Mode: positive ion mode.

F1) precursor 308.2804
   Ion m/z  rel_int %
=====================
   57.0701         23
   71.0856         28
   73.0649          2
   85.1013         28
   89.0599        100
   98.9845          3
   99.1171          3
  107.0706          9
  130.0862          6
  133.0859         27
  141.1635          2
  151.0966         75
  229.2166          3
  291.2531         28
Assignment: Likely formula C16H34O4 ([M+NH4]+, ion C16H38NO4+). Class: Organooxygen compounds. Observed at 9.5 min.
Fragment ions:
  m/z 291.2531 C16H35O4+
  m/z 151.0966 C6H15O4+
  m/z 107.0706 C4H11O3+
  m/z 85.1013 C6H13+
  m/z 71.0856 C5H11+
  m/z 57.0701 C4H9+
Structure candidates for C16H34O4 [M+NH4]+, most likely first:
  2-[2-(2-decoxyethoxy)ethoxy]ethanol, CCCCCCCCCCOCCOCCOCCO, p=0.49
  2-[2-[2-(8-methylnonoxy)ethoxy]ethoxy]ethanol, CC(C)CCCCCCCOCCOCCOCCO, p=0.14
  2-[2-[2-(3-methylnonoxy)ethoxy]ethoxy]ethanol, CCCCCCC(C)CCOCCOCCOCCO, p=0.06
  2-[2-[2-(7-methylnonoxy)ethoxy]ethoxy]ethanol, CCC(C)CCCCCCOCCOCCOCCO, p=0.04
  not listed, p=0.27

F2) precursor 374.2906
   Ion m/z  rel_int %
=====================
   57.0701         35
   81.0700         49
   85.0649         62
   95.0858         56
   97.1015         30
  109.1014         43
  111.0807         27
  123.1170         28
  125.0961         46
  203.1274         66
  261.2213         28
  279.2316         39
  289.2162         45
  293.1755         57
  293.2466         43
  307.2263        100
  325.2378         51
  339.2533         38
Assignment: Likely formula C20H36O5 ([M+NH4]+, ion C20H40NO5+). Observed at 9.4 min.
Fragment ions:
  m/z 339.2533 C20H35O4+
  m/z 325.2378 C19H33O4+
  m/z 307.2263 C19H31O3+
  m/z 289.2162 C19H29O2+
  m/z 279.2316 C18H31O2+
  m/z 261.2213 C18H29O+
  m/z 203.1274 C10H19O4+
  m/z 125.0961 C8H13O+
  m/z 123.1170 C9H15+
  m/z 111.0807 C7H11O+
  m/z 109.1014 C8H13+
  m/z 97.1015 C7H13+
  m/z 95.0858 C7H11+
  m/z 85.0649 C5H9O+
  m/z 81.0700 C6H9+
  m/z 57.0701 C4H9+

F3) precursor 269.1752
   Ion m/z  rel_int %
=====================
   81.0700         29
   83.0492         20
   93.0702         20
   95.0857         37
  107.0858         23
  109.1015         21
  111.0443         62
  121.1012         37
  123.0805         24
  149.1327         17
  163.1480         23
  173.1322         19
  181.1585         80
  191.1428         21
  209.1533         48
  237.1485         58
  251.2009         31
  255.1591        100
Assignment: Composition C15H25O4+; not identified further. Observed at 9.1 min.
Fragment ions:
  m/z 255.1591 C14H23O4+
  m/z 237.1485 C14H21O3+
  m/z 209.1533 C13H21O2+
  m/z 191.1428 C13H19O+
  m/z 181.1585 C12H21O+
  m/z 173.1322 C13H17+
  m/z 163.1480 C12H19+
  m/z 149.1327 C11H17+
  m/z 121.1012 C9H13+
  m/z 111.0443 C6H7O2+
  m/z 109.1015 C8H13+
  m/z 107.0858 C8H11+
  m/z 95.0857 C7H11+
  m/z 93.0702 C7H9+
  m/z 83.0492 C5H7O+
  m/z 81.0700 C6H9+

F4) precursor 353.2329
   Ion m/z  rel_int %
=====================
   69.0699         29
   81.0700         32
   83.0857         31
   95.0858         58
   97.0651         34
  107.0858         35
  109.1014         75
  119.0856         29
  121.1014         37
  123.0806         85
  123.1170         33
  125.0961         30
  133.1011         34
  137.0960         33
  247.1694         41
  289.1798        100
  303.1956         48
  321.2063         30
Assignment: Composition C20H33O5+; not identified further. Observed at 9.4 min.
Fragment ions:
  m/z 321.2063 C19H29O4+
  m/z 303.1956 C19H27O3+
  m/z 289.1798 C18H25O3+
  m/z 247.1694 C16H23O2+
  m/z 137.0960 C9H13O+
  m/z 133.1011 C10H13+
  m/z 125.0961 C8H13O+
  m/z 123.1170 C9H15+
  m/z 121.1014 C9H13+
  m/z 119.0856 C9H11+
  m/z 109.1014 C8H13+
  m/z 107.0858 C8H11+
  m/z 97.0651 C6H9O+
  m/z 95.0858 C7H11+
  m/z 83.0857 C6H11+
  m/z 81.0700 C6H9+
  m/z 69.0699 C5H9+

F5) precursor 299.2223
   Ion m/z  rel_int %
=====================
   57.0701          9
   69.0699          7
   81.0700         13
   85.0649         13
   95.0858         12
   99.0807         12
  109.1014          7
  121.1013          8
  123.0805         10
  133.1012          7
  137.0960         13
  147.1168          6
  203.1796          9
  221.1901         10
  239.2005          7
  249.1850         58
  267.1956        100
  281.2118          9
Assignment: Likely formula C17H30O4 ([M+H]+, ion C17H31O4+). Observed at 9.3 min.
Fragment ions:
  m/z 281.2118 C17H29O3+
  m/z 267.1956 C16H27O3+
  m/z 249.1850 C16H25O2+
  m/z 239.2005 C15H27O2+
  m/z 221.1901 C15H25O+
  m/z 203.1796 C15H23+
  m/z 147.1168 C11H15+
  m/z 137.0960 C9H13O+
  m/z 133.1012 C10H13+
  m/z 121.1013 C9H13+
  m/z 109.1014 C8H13+
  m/z 99.0807 C6H11O+
  m/z 95.0858 C7H11+
  m/z 85.0649 C5H9O+
  m/z 81.0700 C6H9+
  m/z 69.0699 C5H9+
  m/z 57.0701 C4H9+

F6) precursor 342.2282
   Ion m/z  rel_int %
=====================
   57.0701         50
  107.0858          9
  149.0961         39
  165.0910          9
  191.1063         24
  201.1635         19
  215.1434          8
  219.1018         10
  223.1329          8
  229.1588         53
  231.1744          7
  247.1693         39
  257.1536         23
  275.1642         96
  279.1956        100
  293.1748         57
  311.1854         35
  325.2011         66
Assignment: Likely formula C18H28O5 ([M+NH4]+, ion C18H32NO5+). Observed at 9.0 min.
Fragment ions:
  m/z 325.2011 C18H29O5+
  m/z 311.1854 C17H27O5+
  m/z 293.1748 C17H25O4+
  m/z 279.1956 C17H27O3+
  m/z 275.1642 C17H23O3+
  m/z 257.1536 C17H21O2+
  m/z 247.1693 C16H23O2+
  m/z 231.1744 C16H23O+
  m/z 229.1588 C16H21O+
  m/z 223.1329 C13H19O3+
  m/z 215.1434 C15H19O+
  m/z 201.1635 C15H21+
  m/z 165.0910 C10H13O2+
  m/z 149.0961 C10H13O+
  m/z 107.0858 C8H11+
  m/z 57.0701 C4H9+

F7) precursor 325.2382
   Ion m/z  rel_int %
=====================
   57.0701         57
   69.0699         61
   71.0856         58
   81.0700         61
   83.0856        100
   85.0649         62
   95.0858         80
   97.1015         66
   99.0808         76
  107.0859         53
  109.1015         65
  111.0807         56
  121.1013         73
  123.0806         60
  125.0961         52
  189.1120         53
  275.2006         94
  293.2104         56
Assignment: Composition C19H33O4+; not identified further. Possibly an in-source product of F2. Observed at 9.4 min.
Fragment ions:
  m/z 293.2104 C18H29O3+
  m/z 275.2006 C18H27O2+
  m/z 189.1120 C9H17O4+
  m/z 125.0961 C8H13O+
  m/z 121.1013 C9H13+
  m/z 111.0807 C7H11O+
  m/z 109.1015 C8H13+
  m/z 107.0859 C8H11+
  m/z 99.0808 C6H11O+
  m/z 97.1015 C7H13+
  m/z 95.0858 C7H11+
  m/z 85.0649 C5H9O+
  m/z 83.0856 C6H11+
  m/z 81.0700 C6H9+
  m/z 71.0856 C5H11+
  m/z 69.0699 C5H9+
  m/z 57.0701 C4H9+

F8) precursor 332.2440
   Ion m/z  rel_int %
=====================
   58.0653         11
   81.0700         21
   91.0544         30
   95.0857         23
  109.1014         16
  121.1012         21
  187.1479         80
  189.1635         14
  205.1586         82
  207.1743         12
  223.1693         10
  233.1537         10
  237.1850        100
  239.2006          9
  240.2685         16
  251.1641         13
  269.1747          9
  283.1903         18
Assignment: Composition C17H34NO5+; not identified further. Observed at 9.0 min.
Fragment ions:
  m/z 283.1903 C16H27O4+
  m/z 269.1747 C15H25O4+
  m/z 251.1641 C15H23O3+
  m/z 239.2006 C15H27O2+
  m/z 237.1850 C15H25O2+
  m/z 233.1537 C15H21O2+
  m/z 223.1693 C14H23O2+
  m/z 207.1743 C14H23O+
  m/z 205.1586 C14H21O+
  m/z 189.1635 C14H21+
  m/z 187.1479 C14H19+
  m/z 121.1012 C9H13+
  m/z 109.1014 C8H13+
  m/z 95.0857 C7H11+
  m/z 91.0544 C7H7+
  m/z 81.0700 C6H9+

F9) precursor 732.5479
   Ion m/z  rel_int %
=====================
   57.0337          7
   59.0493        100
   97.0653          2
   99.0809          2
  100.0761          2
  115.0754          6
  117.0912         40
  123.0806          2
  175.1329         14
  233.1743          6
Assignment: Best structure, with high confidence: PPG (12), CC(O)COC(C)COC(C)COC(C)COC(C)COC(C)COC(C)COC(C)COC(C)COC(C)COC(C)COC(C)CO (C36H74O13, [M+NH4]+). Class: Organooxygen compounds. Observed at 9.1 min.
Fragment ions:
  m/z 233.1743 C12H25O4+
  m/z 175.1329 C9H19O3+
  m/z 117.0912 C6H13O2+
  m/z 115.0754 C6H11O2+
  m/z 59.0493 C3H7O+
  m/z 57.0337 C3H5O+
Structure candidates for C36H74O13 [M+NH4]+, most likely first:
  PPG (12), CC(O)COC(C)COC(C)COC(C)COC(C)COC(C)COC(C)COC(C)COC(C)COC(C)COC(C)COC(C)CO, p=0.95
  not listed, p=0.05

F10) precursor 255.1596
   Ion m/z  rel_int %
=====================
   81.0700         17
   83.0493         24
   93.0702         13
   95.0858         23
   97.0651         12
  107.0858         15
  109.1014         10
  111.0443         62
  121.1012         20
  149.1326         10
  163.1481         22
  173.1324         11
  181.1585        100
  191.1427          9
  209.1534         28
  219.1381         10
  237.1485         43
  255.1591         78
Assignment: Composition C14H23O4+; not identified further. Observed at 9.1 min.
Fragment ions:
  m/z 255.1591 precursor
  m/z 237.1485 C14H21O3+
  m/z 219.1381 C14H19O2+
  m/z 209.1534 C13H21O2+
  m/z 191.1427 C13H19O+
  m/z 181.1585 C12H21O+
  m/z 173.1324 C13H17+
  m/z 163.1481 C12H19+
  m/z 149.1326 C11H17+
  m/z 121.1012 C9H13+
  m/z 111.0443 C6H7O2+
  m/z 109.1014 C8H13+
  m/z 107.0858 C8H11+
  m/z 97.0651 C6H9O+
  m/z 95.0858 C7H11+
  m/z 93.0702 C7H9+
  m/z 83.0493 C5H7O+
  m/z 81.0700 C6H9+

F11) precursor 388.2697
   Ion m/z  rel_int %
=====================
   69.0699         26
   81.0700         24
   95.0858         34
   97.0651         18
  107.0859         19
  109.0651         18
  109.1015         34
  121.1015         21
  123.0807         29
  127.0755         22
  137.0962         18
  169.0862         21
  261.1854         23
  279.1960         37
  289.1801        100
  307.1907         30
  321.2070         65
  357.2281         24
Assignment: Likely formula C20H34O6 ([M+NH4]+, ion C20H38NO6+). Observed at 9.4 min.
Fragment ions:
  m/z 357.2281 C19H33O6+
  m/z 321.2070 C19H29O4+
  m/z 307.1907 C18H27O4+
  m/z 289.1801 C18H25O3+
  m/z 279.1960 C17H27O3+
  m/z 261.1854 C17H25O2+
  m/z 169.0862 C9H13O3+
  m/z 137.0962 C9H13O+
  m/z 127.0755 C7H11O2+
  m/z 121.1015 C9H13+
  m/z 109.1015 C8H13+
  m/z 109.0651 C7H9O+
  m/z 107.0859 C8H11+
  m/z 97.0651 C6H9O+
  m/z 95.0858 C7H11+
  m/z 81.0700 C6H9+
  m/z 69.0699 C5H9+

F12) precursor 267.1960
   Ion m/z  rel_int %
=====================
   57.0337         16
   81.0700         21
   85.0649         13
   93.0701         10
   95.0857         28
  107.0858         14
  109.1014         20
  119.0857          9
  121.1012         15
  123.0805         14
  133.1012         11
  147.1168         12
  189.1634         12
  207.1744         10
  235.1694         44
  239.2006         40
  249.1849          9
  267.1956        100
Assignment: Composition C16H27O3+; not identified further. Observed at 9.1 min.
Fragment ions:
  m/z 267.1956 precursor
  m/z 249.1849 C16H25O2+
  m/z 239.2006 C15H27O2+
  m/z 235.1694 C15H23O2+
  m/z 207.1744 C14H23O+
  m/z 189.1634 C14H21+
  m/z 147.1168 C11H15+
  m/z 133.1012 C10H13+
  m/z 121.1012 C9H13+
  m/z 119.0857 C9H11+
  m/z 109.1014 C8H13+
  m/z 107.0858 C8H11+
  m/z 95.0857 C7H11+
  m/z 93.0701 C7H9+
  m/z 85.0649 C5H9O+
  m/z 81.0700 C6H9+
  m/z 57.0337 C3H5O+

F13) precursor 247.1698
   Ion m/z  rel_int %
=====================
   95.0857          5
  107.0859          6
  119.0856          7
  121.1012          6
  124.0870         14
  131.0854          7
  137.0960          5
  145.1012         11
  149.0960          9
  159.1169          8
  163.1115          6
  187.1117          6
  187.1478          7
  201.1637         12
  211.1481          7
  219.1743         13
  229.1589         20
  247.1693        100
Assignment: Composition C16H23O2+; not identified further. Observed at 9.4 min.
Fragment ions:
  m/z 247.1693 precursor
  m/z 229.1589 C16H21O+
  m/z 219.1743 C15H23O+
  m/z 211.1481 C16H19+
  m/z 201.1637 C15H21+
  m/z 187.1478 C14H19+
  m/z 187.1117 C13H15O+
  m/z 163.1115 C11H15O+
  m/z 159.1169 C12H15+
  m/z 149.0960 C10H13O+
  m/z 145.1012 C11H13+
  m/z 137.0960 C9H13O+
  m/z 131.0854 C10H11+
  m/z 121.1012 C9H13+
  m/z 119.0856 C9H11+
  m/z 107.0859 C8H11+
  m/z 95.0857 C7H11+

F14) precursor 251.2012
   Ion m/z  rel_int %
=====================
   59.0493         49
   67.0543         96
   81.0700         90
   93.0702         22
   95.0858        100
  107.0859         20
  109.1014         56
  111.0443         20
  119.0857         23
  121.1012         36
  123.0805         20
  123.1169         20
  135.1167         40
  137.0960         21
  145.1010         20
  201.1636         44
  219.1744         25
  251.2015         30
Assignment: Composition C16H27O2+; not identified further. Observed at 9.4 min.
Fragment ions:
  m/z 251.2015 precursor
  m/z 219.1744 C15H23O+
  m/z 201.1636 C15H21+
  m/z 137.0960 C9H13O+
  m/z 135.1167 C10H15+
  m/z 123.1169 C9H15+
  m/z 121.1012 C9H13+
  m/z 119.0857 C9H11+
  m/z 111.0443 C6H7O2+
  m/z 109.1014 C8H13+
  m/z 107.0859 C8H11+
  m/z 95.0858 C7H11+
  m/z 93.0702 C7H9+
  m/z 81.0700 C6H9+
  m/z 67.0543 C5H7+
  m/z 59.0493 C3H7O+

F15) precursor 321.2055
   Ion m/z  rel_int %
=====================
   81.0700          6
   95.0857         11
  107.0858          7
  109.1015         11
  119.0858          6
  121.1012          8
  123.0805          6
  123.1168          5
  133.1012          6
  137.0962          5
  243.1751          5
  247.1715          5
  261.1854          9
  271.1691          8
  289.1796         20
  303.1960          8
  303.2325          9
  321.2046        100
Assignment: Composition C19H29O4+; not identified further. Observed at 9.5 min.
Fragment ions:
  m/z 321.2046 precursor
  m/z 303.1960 C19H27O3+
  m/z 289.1796 C18H25O3+
  m/z 271.1691 C18H23O2+
  m/z 261.1854 C17H25O2+
  m/z 243.1751 C17H23O+
  m/z 137.0962 C9H13O+
  m/z 133.1012 C10H13+
  m/z 123.1168 C9H15+
  m/z 121.1012 C9H13+
  m/z 119.0858 C9H11+
  m/z 109.1015 C8H13+
  m/z 107.0858 C8H11+
  m/z 95.0857 C7H11+
  m/z 81.0700 C6H9+

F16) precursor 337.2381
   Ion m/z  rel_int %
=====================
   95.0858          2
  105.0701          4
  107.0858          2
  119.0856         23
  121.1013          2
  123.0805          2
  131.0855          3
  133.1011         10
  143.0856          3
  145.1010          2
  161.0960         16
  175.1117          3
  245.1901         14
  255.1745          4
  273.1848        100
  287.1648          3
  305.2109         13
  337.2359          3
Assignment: Composition C20H33O4+; not identified further. Observed at 9.4 min.
Fragment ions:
  m/z 337.2359 precursor
  m/z 305.2109 C19H29O3+
  m/z 273.1848 C18H25O2+
  m/z 255.1745 C18H23O+
  m/z 245.1901 C17H25O+
  m/z 161.0960 C11H13O+
  m/z 133.1011 C10H13+
  m/z 119.0856 C9H11+
  m/z 105.0701 C8H9+

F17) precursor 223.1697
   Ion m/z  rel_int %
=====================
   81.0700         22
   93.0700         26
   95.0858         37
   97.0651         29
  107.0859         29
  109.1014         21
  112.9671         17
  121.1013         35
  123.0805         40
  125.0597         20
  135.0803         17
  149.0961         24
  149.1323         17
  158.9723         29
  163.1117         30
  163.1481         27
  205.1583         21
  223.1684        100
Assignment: Composition C14H23O2+; not identified further. Observed at 9.3 min.
Fragment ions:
  m/z 223.1684 precursor
  m/z 205.1583 C14H21O+
  m/z 163.1481 C12H19+
  m/z 163.1117 C11H15O+
  m/z 149.1323 C11H17+
  m/z 149.0961 C10H13O+
  m/z 135.0803 C9H11O+
  m/z 125.0597 C7H9O2+
  m/z 121.1013 C9H13+
  m/z 109.1014 C8H13+
  m/z 107.0859 C8H11+
  m/z 97.0651 C6H9O+
  m/z 95.0858 C7H11+
  m/z 93.0700 C7H9+
  m/z 81.0700 C6H9+

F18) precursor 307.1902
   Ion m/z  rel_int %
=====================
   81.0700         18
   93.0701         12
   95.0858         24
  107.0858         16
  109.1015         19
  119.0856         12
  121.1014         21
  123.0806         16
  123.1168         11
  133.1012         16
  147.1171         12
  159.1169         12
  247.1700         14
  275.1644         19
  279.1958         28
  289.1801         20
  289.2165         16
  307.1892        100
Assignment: Composition C18H27O4+; not identified further. This ion alone may not settle the call. Observed at 9.2 min.
Fragment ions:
  m/z 307.1892 precursor
  m/z 289.1801 C18H25O3+
  m/z 279.1958 C17H27O3+
  m/z 275.1644 C17H23O3+
  m/z 247.1700 C16H23O2+
  m/z 159.1169 C12H15+
  m/z 147.1171 C11H15+
  m/z 133.1012 C10H13+
  m/z 123.1168 C9H15+
  m/z 121.1014 C9H13+
  m/z 119.0856 C9H11+
  m/z 109.1015 C8H13+
  m/z 107.0858 C8H11+
  m/z 95.0858 C7H11+
  m/z 93.0701 C7H9+
  m/z 81.0700 C6H9+

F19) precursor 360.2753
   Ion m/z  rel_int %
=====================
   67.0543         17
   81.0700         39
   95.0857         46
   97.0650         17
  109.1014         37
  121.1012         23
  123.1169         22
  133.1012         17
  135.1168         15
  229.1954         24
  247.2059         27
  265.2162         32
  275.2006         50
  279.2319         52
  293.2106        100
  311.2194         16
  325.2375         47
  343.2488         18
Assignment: Composition C19H38NO5+; not identified further. Observed at 9.1 min.
Fragment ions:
  m/z 343.2488 C19H35O5+
  m/z 325.2375 C19H33O4+
  m/z 293.2106 C18H29O3+
  m/z 279.2319 C18H31O2+
  m/z 275.2006 C18H27O2+
  m/z 265.2162 C17H29O2+
  m/z 247.2059 C17H27O+
  m/z 229.1954 C17H25+
  m/z 135.1168 C10H15+
  m/z 133.1012 C10H13+
  m/z 123.1169 C9H15+
  m/z 121.1012 C9H13+
  m/z 109.1014 C8H13+
  m/z 97.0650 C6H9O+
  m/z 95.0857 C7H11+
  m/z 81.0700 C6H9+
  m/z 67.0543 C5H7+

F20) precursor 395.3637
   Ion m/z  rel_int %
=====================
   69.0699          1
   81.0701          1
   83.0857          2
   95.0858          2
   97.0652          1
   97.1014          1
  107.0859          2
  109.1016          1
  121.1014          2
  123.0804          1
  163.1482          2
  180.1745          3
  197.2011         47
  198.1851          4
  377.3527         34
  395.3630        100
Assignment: Best ion formula, uncertain: C24H47N2O2+. Observed at 9.0 min.
Fragment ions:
  m/z 395.3630 precursor
  m/z 377.3527 C24H45N2O+
  m/z 198.1851 C12H24NO+
  m/z 197.2011 C12H25N2+
  m/z 180.1745 C12H22N+

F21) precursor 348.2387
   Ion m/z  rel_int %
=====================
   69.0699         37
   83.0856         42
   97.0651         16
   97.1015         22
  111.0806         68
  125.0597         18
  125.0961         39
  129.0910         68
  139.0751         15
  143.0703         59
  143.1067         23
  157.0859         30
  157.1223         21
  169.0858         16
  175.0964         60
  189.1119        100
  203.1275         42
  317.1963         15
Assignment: Likely formula C17H30O6 ([M+NH4]+, ion C17H34NO6+). Observed at 9.2 min.
Fragment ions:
  m/z 317.1963 C16H29O6+
  m/z 203.1275 C10H19O4+
  m/z 189.1119 C9H17O4+
  m/z 175.0964 C8H15O4+
  m/z 169.0858 C9H13O3+
  m/z 157.1223 C9H17O2+
  m/z 157.0859 C8H13O3+
  m/z 143.1067 C8H15O2+
  m/z 143.0703 C7H11O3+
  m/z 139.0751 C8H11O2+
  m/z 129.0910 C7H13O2+
  m/z 125.0961 C8H13O+
  m/z 125.0597 C7H9O2+
  m/z 111.0806 C7H11O+
  m/z 97.1015 C7H13+
  m/z 97.0651 C6H9O+
  m/z 83.0856 C6H11+
  m/z 69.0699 C5H9+

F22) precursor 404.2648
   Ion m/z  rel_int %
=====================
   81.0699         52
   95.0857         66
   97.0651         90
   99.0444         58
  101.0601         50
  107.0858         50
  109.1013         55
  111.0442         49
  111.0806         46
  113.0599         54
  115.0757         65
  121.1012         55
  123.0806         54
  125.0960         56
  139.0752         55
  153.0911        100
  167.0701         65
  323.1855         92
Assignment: Likely formula C20H34O7 ([M+NH4]+, ion C20H38NO7+). Observed at 9.1 min.
Fragment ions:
  m/z 323.1855 C18H27O5+
  m/z 167.0701 C9H11O3+
  m/z 153.0911 C9H13O2+
  m/z 139.0752 C8H11O2+
  m/z 125.0960 C8H13O+
  m/z 121.1012 C9H13+
  m/z 115.0757 C6H11O2+
  m/z 113.0599 C6H9O2+
  m/z 111.0806 C7H11O+
  m/z 111.0442 C6H7O2+
  m/z 109.1013 C8H13+
  m/z 107.0858 C8H11+
  m/z 101.0601 C5H9O2+
  m/z 99.0444 C5H7O2+
  m/z 97.0651 C6H9O+
  m/z 95.0857 C7H11+
  m/z 81.0699 C6H9+

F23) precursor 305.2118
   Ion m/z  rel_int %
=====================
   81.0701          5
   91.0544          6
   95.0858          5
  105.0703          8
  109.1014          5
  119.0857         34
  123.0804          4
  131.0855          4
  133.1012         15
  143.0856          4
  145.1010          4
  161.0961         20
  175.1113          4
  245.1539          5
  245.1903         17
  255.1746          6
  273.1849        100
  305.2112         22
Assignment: Composition C19H29O3+; not identified further. Observed at 9.4 min.
Fragment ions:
  m/z 305.2112 precursor
  m/z 273.1849 C18H25O2+
  m/z 255.1746 C18H23O+
  m/z 245.1903 C17H25O+
  m/z 245.1539 C16H21O2+
  m/z 175.1113 C12H15O+
  m/z 161.0961 C11H13O+
  m/z 145.1010 C11H13+
  m/z 143.0856 C11H11+
  m/z 133.1012 C10H13+
  m/z 131.0855 C10H11+
  m/z 119.0857 C9H11+
  m/z 109.1014 C8H13+
  m/z 105.0703 C8H9+
  m/z 95.0858 C7H11+
  m/z 91.0544 C7H7+
  m/z 81.0701 C6H9+

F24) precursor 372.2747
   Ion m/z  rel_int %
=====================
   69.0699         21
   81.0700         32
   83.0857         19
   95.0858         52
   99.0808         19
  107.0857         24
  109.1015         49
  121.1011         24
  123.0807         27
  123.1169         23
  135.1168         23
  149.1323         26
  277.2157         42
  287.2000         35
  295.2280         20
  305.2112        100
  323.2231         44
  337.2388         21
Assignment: Composition C20H38NO5+; not identified further. Observed at 9.3 min.
Fragment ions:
  m/z 337.2388 C20H33O4+
  m/z 323.2231 C19H31O4+
  m/z 305.2112 C19H29O3+
  m/z 295.2280 C18H31O3+
  m/z 287.2000 C19H27O2+
  m/z 277.2157 C18H29O2+
  m/z 149.1323 C11H17+
  m/z 135.1168 C10H15+
  m/z 123.1169 C9H15+
  m/z 121.1011 C9H13+
  m/z 109.1015 C8H13+
  m/z 107.0857 C8H11+
  m/z 99.0808 C6H11O+
  m/z 95.0858 C7H11+
  m/z 83.0857 C6H11+
  m/z 81.0700 C6H9+
  m/z 69.0699 C5H9+

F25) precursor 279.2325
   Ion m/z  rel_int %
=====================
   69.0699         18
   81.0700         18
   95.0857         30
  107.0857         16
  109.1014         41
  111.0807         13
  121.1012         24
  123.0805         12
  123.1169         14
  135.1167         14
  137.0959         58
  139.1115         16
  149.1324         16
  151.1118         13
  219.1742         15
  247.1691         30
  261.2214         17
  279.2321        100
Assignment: Composition C18H31O2+; not identified further. Observed at 9.3 min.
Fragment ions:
  m/z 279.2321 precursor
  m/z 261.2214 C18H29O+
  m/z 219.1742 C15H23O+
  m/z 151.1118 C10H15O+
  m/z 149.1324 C11H17+
  m/z 139.1115 C9H15O+
  m/z 137.0959 C9H13O+
  m/z 135.1167 C10H15+
  m/z 123.1169 C9H15+
  m/z 121.1012 C9H13+
  m/z 111.0807 C7H11O+
  m/z 109.1014 C8H13+
  m/z 107.0857 C8H11+
  m/z 95.0857 C7H11+
  m/z 81.0700 C6H9+
  m/z 69.0699 C5H9+

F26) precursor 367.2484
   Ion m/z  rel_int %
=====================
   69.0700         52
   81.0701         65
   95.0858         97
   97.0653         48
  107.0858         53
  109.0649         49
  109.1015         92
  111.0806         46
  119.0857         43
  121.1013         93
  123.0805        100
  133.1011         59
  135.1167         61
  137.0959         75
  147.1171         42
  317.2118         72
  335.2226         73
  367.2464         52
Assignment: Best ion formula, uncertain: C21H35O5+. Observed at 9.5 min.
Fragment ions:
  m/z 367.2464 precursor
  m/z 335.2226 C20H31O4+
  m/z 317.2118 C20H29O3+
  m/z 147.1171 C11H15+
  m/z 137.0959 C9H13O+
  m/z 135.1167 C10H15+
  m/z 133.1011 C10H13+
  m/z 121.1013 C9H13+
  m/z 119.0857 C9H11+
  m/z 111.0806 C7H11O+
  m/z 109.1015 C8H13+
  m/z 109.0649 C7H9O+
  m/z 107.0858 C8H11+
  m/z 97.0653 C6H9O+
  m/z 95.0858 C7H11+
  m/z 81.0701 C6H9+
  m/z 69.0700 C5H9+

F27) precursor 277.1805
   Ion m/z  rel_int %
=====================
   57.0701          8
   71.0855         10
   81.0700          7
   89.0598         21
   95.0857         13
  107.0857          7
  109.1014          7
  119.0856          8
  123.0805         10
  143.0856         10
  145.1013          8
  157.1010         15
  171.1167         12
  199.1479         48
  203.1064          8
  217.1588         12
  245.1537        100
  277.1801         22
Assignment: Composition C17H25O3+; not identified further. Observed at 9.1 min.
Fragment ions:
  m/z 277.1801 precursor
  m/z 245.1537 C16H21O2+
  m/z 217.1588 C15H21O+
  m/z 203.1064 C13H15O2+
  m/z 199.1479 C15H19+
  m/z 171.1167 C13H15+
  m/z 157.1010 C12H13+
  m/z 145.1013 C11H13+
  m/z 143.0856 C11H11+
  m/z 119.0856 C9H11+
  m/z 109.1014 C8H13+
  m/z 107.0857 C8H11+
  m/z 95.0857 C7H11+
  m/z 81.0700 C6H9+
  m/z 71.0855 C5H11+
  m/z 57.0701 C4H9+

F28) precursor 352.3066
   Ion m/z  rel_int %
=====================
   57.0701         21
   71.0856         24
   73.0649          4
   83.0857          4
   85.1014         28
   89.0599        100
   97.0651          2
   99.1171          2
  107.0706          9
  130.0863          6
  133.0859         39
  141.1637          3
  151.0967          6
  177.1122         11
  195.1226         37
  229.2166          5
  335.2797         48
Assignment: Likely formula C18H38O5 ([M+NH4]+, ion C18H42NO5+). Observed at 9.6 min.
Fragment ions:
  m/z 335.2797 C18H39O5+
  m/z 195.1226 C8H19O5+
  m/z 151.0967 C6H15O4+
  m/z 107.0706 C4H11O3+
  m/z 85.1014 C6H13+
  m/z 71.0856 C5H11+
  m/z 57.0701 C4H9+
Structure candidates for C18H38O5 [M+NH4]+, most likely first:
  2-[2-[2-(2-decoxyethoxy)ethoxy]ethoxy]ethanol, CCCCCCCCCCOCCOCCOCCOCCO, p=0.37
  2-[2-[2-[2-(8-methylnonoxy)ethoxy]ethoxy]ethoxy]ethanol, CC(C)CCCCCCCOCCOCCOCCOCCO, p=0.05
  not listed, p=0.58

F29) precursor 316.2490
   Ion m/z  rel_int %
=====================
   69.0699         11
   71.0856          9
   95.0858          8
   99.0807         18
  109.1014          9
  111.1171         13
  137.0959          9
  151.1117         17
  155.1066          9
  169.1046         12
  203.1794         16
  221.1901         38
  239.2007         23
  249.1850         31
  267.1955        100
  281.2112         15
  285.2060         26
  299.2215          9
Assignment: Composition C17H34NO4+; not identified further. Observed at 9.3 min.
Fragment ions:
  m/z 299.2215 C17H31O4+
  m/z 285.2060 C16H29O4+
  m/z 281.2112 C17H29O3+
  m/z 267.1955 C16H27O3+
  m/z 249.1850 C16H25O2+
  m/z 239.2007 C15H27O2+
  m/z 221.1901 C15H25O+
  m/z 203.1794 C15H23+
  m/z 155.1066 C9H15O2+
  m/z 151.1117 C10H15O+
  m/z 137.0959 C9H13O+
  m/z 111.1171 C8H15+
  m/z 109.1014 C8H13+
  m/z 99.0807 C6H11O+
  m/z 95.0858 C7H11+
  m/z 71.0856 C5H11+
  m/z 69.0699 C5H9+

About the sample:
Listed for the study as a whole: environmental samples, Synechococcus
Acquired on: Q Exactive
Method: positive mode, Q Exactive, MS2 DDA
Material: marine DOM extract with 15 ug/mL algae extract added
Study: DOM LCMS Interlab Ring Trial - Lab 2
Keywords: Interlab DOM LCMS ring trial
MassIVE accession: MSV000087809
